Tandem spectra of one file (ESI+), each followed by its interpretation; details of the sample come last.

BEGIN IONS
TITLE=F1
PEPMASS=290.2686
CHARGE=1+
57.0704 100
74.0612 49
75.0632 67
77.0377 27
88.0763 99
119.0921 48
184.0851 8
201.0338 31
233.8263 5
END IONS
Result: Likely formula C16H35NO3 ([M+H]+, ion C16H36NO3+). Retention time: 5.5 min.
Ranked candidates for C16H32O3 [M+NH4]+: hydroxyhexadecanoate, CCCCCCCCCCCCCCC(O)C(=O)O (0.14); other (0.86)
Fragment ions: 57.0704 C4H9+; 77.0377 C6H5+; 88.0763 C4H10NO+

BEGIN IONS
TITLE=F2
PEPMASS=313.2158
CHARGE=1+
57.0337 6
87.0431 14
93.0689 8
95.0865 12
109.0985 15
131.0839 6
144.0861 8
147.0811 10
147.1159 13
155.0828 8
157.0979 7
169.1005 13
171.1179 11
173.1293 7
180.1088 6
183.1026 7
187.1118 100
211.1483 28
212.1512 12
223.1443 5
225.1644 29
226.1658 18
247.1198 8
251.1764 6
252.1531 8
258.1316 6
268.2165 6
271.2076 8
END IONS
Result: Composition C21H29O2+; not identified further. Retention time: 4.9 min.
Fragment ions: 57.0337 C3H5O+; 87.0431 C4H7O2+; 93.0689 C7H9+; 95.0865 C7H11+; 147.0811 C10H11O+; 147.1159 C11H15+; 169.1005 C13H13+; 187.1118 C13H15O+; 211.1483 C16H19+; 225.1644 C17H21+ loss of C4H8O2

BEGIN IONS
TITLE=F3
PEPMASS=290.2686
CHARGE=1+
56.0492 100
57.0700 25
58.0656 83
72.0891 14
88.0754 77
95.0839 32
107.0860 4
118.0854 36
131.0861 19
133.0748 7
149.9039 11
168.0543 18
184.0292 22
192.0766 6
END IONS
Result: Composition C16H36NO3+; not identified further. Retention time: 6.8 min.
Fragment ions: 56.0492 C3H6N+; 57.0700 C4H9+; 58.0656 C3H8N+; 88.0754 C4H10NO+; 118.0854 C5H12NO2+

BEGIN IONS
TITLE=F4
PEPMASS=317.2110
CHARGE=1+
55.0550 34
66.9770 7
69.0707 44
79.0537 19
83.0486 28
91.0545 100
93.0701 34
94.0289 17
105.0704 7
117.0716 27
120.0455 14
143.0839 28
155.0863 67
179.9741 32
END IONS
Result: Composition C20H29O3+; not identified further. Retention time: 5.0 min.
Ranked candidates for C20H32O5 [M+H-2H2O]+: PGI2, CCCCCC(O)C=CC1C(O)CC2OC(=CCCCC(=O)O)CC21 (0.17); Prostaglandin H2, CCCCCC(O)C=CC1C2CC(OO2)C1CC=CCCCC(=O)O (0.07); PGD2 (LMFA03010004), CCCCCC(O)C=CC1C(=O)CC(O)C1CC=CCCCC(=O)O (0.05); other (0.71)
Fragment ions: 55.0550 C4H7+; 69.0707 C5H9+; 79.0537 C6H7+; 83.0486 C5H7O+; 91.0545 C7H7+; 93.0701 C7H9+; 105.0704 C8H9+; 155.0863 C12H11+

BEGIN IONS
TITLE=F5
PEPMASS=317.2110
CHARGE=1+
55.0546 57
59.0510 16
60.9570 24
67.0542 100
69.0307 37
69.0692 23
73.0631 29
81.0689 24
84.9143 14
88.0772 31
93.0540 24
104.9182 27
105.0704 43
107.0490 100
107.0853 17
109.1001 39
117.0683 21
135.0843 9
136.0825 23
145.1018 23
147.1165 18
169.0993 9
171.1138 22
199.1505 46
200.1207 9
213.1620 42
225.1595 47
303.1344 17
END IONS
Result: Composition C20H29O3+; not identified further. Retention time: 4.6 min.
Fragment ions: 55.0546 C4H7+; 67.0542 C5H7+; 69.0692 C5H9+; 81.0689 C6H9+; 93.0540 C3H9O3+; 105.0704 C8H9+; 107.0490 C7H7O+; 107.0853 C8H11+; 109.1001 C8H13+; 145.1018 C11H13+; 147.1165 C11H15+

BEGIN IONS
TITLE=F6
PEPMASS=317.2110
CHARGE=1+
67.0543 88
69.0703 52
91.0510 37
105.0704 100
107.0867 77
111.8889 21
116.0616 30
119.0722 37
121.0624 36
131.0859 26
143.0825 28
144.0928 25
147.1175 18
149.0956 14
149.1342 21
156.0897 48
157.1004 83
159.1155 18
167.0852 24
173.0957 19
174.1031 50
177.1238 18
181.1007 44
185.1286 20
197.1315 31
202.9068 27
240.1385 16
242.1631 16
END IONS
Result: Composition C20H29O3+; not identified further. Retention time: 4.2 min.
Fragment ions: 67.0543 C5H7+; 69.0703 C5H9+; 105.0704 C8H9+; 116.0616 C9H8+•; 131.0859 C10H11+; 144.0928 C11H12+•; 147.1175 C11H15+; 149.0956 C10H13O+; 157.1004 C12H13+; 167.0852 C13H11+; 173.0957 C12H13O+; 174.1031 C12H14O+•; 197.1315 C15H17+

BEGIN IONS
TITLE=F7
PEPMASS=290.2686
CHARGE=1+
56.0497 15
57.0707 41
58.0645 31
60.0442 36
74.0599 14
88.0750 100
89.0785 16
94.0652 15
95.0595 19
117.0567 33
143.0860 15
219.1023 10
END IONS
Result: Composition C16H36NO3+; not identified further. Likely class: Organonitrogen compounds. Retention time: 5.0 min.
Ranked candidates for C16H36NO3 [M]+: dodecyl-hydroxy-bis(2-hydroxyethyl)azanium, CCCCCCCCCCCC[N+](O)(CCO)CCO (0.30); other (0.70)
Fragment ions: 56.0497 C3H6N+; 57.0707 C4H9+; 58.0645 C3H8N+; 60.0442 C2H6NO+; 74.0599 C3H8NO+; 88.0750 C4H10NO+; 94.0652 C6H8N+

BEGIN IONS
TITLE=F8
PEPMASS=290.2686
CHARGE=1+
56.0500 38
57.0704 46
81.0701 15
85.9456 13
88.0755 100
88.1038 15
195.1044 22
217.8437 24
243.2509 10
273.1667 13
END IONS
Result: Composition C16H36NO3+; not identified further. Retention time: 4.9 min.
Ranked candidates for C16H32O3 [M+NH4]+: hydroxyhexadecanoate, CCCCCCCCCCCCCCC(O)C(=O)O (0.26); hexadecaneperoxoic acid, CCCCCCCCCCCCCCCC(=O)OO (0.08); Hexadecanoic acid, 8-hydroxy-, (S)-, CCCCCCCCC(O)CCCCCCC(=O)O (0.05); other (0.61)
Fragment ions: 56.0500 C3H6N+; 57.0704 C4H9+; 81.0701 C6H9+; 88.0755 C4H10NO+

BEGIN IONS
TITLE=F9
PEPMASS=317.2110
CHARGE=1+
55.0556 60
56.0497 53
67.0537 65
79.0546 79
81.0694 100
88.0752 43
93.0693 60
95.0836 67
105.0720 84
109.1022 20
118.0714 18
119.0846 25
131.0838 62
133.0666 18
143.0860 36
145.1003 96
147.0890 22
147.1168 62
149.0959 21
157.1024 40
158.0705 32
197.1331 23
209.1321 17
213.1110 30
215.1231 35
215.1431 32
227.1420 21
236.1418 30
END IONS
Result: Composition C20H29O3+; not identified further. Retention time: 4.9 min.
Fragment ions: 67.0537 C5H7+; 79.0546 C6H7+; 81.0694 C6H9+; 93.0693 C7H9+; 119.0846 C9H11+; 143.0860 C11H11+; 145.1003 C11H13+; 147.1168 C11H15+; 149.0959 C10H13O+; 197.1331 C15H17+; 215.1431 C15H19O+; 227.1420 C16H19O+ loss of C4H10O2; 236.1418 C14H20O3+•

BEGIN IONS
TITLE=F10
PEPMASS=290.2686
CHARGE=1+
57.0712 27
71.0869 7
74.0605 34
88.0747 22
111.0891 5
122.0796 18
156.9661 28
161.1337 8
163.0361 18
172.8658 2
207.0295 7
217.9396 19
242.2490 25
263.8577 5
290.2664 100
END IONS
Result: No confident match or formula. Retention time: 5.2 min.

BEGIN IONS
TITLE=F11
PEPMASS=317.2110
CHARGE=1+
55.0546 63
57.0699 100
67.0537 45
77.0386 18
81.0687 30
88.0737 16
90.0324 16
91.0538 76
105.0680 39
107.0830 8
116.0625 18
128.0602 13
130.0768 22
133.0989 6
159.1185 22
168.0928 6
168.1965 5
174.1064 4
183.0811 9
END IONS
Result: Composition C20H29O3+; not identified further. Retention time: 4.9 min.
Ranked candidates for C20H32O5 [M+H-2H2O]+: Prostaglandin H2, CCCCCC(O)C=CC1C2CC(OO2)C1CC=CCCCC(=O)O (0.11); other (0.89)
Fragment ions: 55.0546 C4H7+; 57.0699 C4H9+; 67.0537 C5H7+; 77.0386 C6H5+; 91.0538 C7H7+; 116.0625 C9H8+•; 130.0768 C10H10+•

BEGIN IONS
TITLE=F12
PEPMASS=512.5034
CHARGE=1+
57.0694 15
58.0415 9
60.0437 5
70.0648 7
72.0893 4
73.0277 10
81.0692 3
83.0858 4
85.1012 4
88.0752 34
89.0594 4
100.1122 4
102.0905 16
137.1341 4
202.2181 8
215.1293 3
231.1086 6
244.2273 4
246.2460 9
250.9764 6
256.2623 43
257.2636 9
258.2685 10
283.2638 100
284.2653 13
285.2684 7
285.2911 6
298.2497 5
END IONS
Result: Composition C32H66NO3+; not identified further. Retention time: 7.1 min.
Fragment ions: 57.0694 C4H9+; 60.0437 C2H6NO+; 70.0648 C4H8N+; 73.0277 C3H5O2+; 88.0752 C4H10NO+; 100.1122 C6H14N+; 102.0905 C5H12NO+; 256.2623 C16H34NO+; 283.2638 C18H35O2+

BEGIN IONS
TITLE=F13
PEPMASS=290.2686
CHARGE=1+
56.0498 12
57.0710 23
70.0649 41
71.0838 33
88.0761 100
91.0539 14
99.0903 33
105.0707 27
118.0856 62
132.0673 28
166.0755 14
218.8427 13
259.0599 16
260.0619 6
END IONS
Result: Likely formula C16H35NO3 ([M+H]+, ion C16H36NO3+). Retention time: 6.2 min.
Fragment ions: 56.0498 C3H6N+; 70.0649 C4H8N+; 88.0761 C4H10NO+; 91.0539 C7H7+; 105.0707 C8H9+; 118.0856 C5H12NO2+

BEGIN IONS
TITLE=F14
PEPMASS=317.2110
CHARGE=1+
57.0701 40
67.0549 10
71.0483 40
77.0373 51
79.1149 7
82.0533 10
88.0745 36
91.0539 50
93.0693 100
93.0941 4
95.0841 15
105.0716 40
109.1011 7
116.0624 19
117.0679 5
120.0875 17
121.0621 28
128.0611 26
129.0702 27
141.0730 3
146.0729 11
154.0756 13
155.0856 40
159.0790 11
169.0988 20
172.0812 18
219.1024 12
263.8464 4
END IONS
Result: Composition C20H29O3+; not identified further. Retention time: 5.0 min.
Fragment ions: 57.0701 C4H9+; 67.0549 C5H7+; 71.0483 C4H7O+; 91.0539 C7H7+; 93.0693 C7H9+; 109.1011 C8H13+; 116.0624 C9H8+•; 128.0611 C10H8+•; 129.0702 C10H9+; 146.0729 C10H10O+•; 155.0856 C12H11+; 219.1024 C13H15O3+ loss of C7H14

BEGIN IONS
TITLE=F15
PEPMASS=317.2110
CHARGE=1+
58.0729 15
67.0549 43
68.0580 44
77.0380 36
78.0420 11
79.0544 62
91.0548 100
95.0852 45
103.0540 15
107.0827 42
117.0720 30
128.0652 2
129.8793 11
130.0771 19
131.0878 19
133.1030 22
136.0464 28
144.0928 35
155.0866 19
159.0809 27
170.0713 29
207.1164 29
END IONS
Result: Composition C20H29O3+; not identified further. Retention time: 4.3 min.
Ranked candidates for C20H32O5 [M+H-2H2O]+: PGI2, CCCCCC(O)C=CC1C(O)CC2OC(=CCCCC(=O)O)CC21 (0.11); PGD2 (LMFA03010004), CCCCCC(O)C=CC1C(=O)CC(O)C1CC=CCCCC(=O)O (0.04); Prostaglandin H2, CCCCCC(O)C=CC1C2CC(OO2)C1CC=CCCCC(=O)O (0.04); other (0.81)
Fragment ions: 67.0549 C5H7+; 77.0380 C6H5+; 79.0544 C6H7+; 91.0548 C7H7+; 95.0852 C7H11+; 103.0540 C8H7+; 130.0771 C10H10+•; 144.0928 C11H12+•; 159.0809 C11H11O+

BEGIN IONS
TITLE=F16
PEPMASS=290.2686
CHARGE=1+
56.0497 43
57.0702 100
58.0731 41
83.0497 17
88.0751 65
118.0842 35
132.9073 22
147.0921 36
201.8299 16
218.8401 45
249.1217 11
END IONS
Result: Likely formula C16H35NO3 ([M+H]+, ion C16H36NO3+). Retention time: 6.3 min.
Ranked candidates: hydroxyhexadecanoate, CCCCCCCCCCCCCCC(O)C(=O)O as [M+NH4]+ (0.15); 3-[2-hydroxydodecyl(methyl)amino]propane-1,2-diol, CCCCCCCCCCC(O)CN(C)CC(O)CO as [M+H]+ (0.06); other (0.79)
Fragment ions: 56.0497 C3H6N+; 57.0702 C4H9+; 83.0497 C5H7O+; 88.0751 C4H10NO+

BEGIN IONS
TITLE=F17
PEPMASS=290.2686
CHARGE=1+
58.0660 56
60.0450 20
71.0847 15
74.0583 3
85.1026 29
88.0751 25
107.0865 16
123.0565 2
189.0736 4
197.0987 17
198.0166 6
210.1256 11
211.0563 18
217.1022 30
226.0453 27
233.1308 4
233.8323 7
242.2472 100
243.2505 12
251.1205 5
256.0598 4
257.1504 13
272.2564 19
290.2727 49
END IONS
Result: Composition C16H36NO3+; not identified further. Retention time: 5.5 min.
Ranked candidates for C16H32O3 [M+NH4]+: hydroxyhexadecanoate, CCCCCCCCCCCCCCC(O)C(=O)O (0.09); 16-hydroxypalmitic acid, O=C(O)CCCCCCCCCCCCCCCO (0.03); other (0.88)
Fragment ions: 58.0660 C3H8N+; 60.0450 C2H6NO+; 71.0847 C5H11+; 88.0751 C4H10NO+; 107.0865 C8H11+; 242.2472 C15H32NO+ loss of CH4O2

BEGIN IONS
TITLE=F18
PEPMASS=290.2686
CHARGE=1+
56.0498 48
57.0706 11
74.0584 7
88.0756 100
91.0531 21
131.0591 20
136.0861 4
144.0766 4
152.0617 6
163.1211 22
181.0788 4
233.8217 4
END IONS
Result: Composition C16H36NO3+; not identified further. Retention time: 7.0 min.
Fragment ions: 56.0498 C3H6N+; 57.0706 C4H9+; 88.0756 C4H10NO+

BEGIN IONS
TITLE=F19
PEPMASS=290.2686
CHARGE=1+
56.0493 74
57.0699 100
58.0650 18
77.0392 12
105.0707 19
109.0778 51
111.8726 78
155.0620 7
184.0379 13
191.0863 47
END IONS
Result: Composition C16H36NO3+; not identified further. Retention time: 6.1 min.
Ranked candidates for C16H32O3 [M+NH4]+: hydroxyhexadecanoate, CCCCCCCCCCCCCCC(O)C(=O)O (0.29); 6-hydroxyhexyl decanoate, CCCCCCCCCC(=O)OCCCCCCO (in silico) (0.03); other (0.68)
Fragment ions: 56.0493 C3H6N+; 57.0699 C4H9+; 58.0650 C3H8N+; 77.0392 C6H5+; 105.0707 C8H9+

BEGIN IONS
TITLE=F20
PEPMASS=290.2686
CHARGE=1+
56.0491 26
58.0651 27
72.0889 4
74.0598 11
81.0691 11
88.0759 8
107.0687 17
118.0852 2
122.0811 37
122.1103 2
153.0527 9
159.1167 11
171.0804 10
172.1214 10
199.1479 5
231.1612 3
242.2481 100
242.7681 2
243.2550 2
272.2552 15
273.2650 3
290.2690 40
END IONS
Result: Likely formula C16H35NO3 ([M+H]+, ion C16H36NO3+). Likely class: Organonitrogen compounds. Retention time: 6.1 min.
Ranked candidates for C16H35NO3 [M+H]+: N,N-bis(2-hydroxyethyl)dodecan-1-amine oxide, CCCCCCCCCCCC[N+]([O-])(CCO)CCO (0.38); other (0.62)
Fragment ions: 56.0491 C3H6N+; 58.0651 C3H8N+; 74.0598 C3H8NO+; 81.0691 C6H9+; 88.0759 C4H10NO+; 122.0811 C4H12NO3+; 242.2481 C15H32NO+ loss of CH4O2; 290.2690 C16H36NO3+ precursor

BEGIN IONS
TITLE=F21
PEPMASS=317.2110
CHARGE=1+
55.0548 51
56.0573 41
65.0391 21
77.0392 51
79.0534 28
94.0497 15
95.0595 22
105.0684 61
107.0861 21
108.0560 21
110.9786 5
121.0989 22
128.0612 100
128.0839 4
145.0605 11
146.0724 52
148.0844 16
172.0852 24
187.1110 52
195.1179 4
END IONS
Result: Composition C20H29O3+; not identified further. Retention time: 4.7 min.
Ranked candidates: PGI2, CCCCCC(O)C=CC1C(O)CC2OC(=CCCCC(=O)O)CC21 as [M+H-2H2O]+ (0.30); Petasin, C=C(C)C1CC2(C)C(=CC1=O)CCC(OC(=O)C(C)=CC)C2C as [M+H]+ (0.08); 15-deoxy-PGJ2, CCCCCC=CC=C1C(=O)C=CC1CC=CCCCC(=O)O as [M+H]+ (0.05); other (0.57)
Fragment ions: 55.0548 C4H7+; 65.0391 C5H5+; 77.0392 C6H5+; 79.0534 C6H7+; 107.0861 C8H11+; 108.0560 C7H8O+•; 128.0612 C10H8+•; 146.0724 C10H10O+•; 187.1110 C13H15O+

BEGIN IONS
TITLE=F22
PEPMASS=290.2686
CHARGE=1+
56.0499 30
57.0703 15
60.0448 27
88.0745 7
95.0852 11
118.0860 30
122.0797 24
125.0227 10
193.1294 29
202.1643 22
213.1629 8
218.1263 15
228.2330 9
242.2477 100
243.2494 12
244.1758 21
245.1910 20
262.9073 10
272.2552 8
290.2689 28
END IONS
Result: Composition C16H36NO3+; not identified further. Retention time: 5.7 min.
Fragment ions: 56.0499 C3H6N+; 57.0703 C4H9+; 60.0448 C2H6NO+; 95.0852 C7H11+; 118.0860 C5H12NO2+; 228.2330 C14H30NO+ loss of C2H6O2; 242.2477 C15H32NO+ loss of CH4O2; 290.2689 C16H36NO3+ precursor

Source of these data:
Sample origin: Tunicata
Mass spectrometer: 6545 Q-TOF LC/MS
Preparation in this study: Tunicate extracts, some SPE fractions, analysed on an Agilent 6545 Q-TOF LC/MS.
Material: tunicate
Method: Agilent 6545 Q-TOF LC/MS
Project: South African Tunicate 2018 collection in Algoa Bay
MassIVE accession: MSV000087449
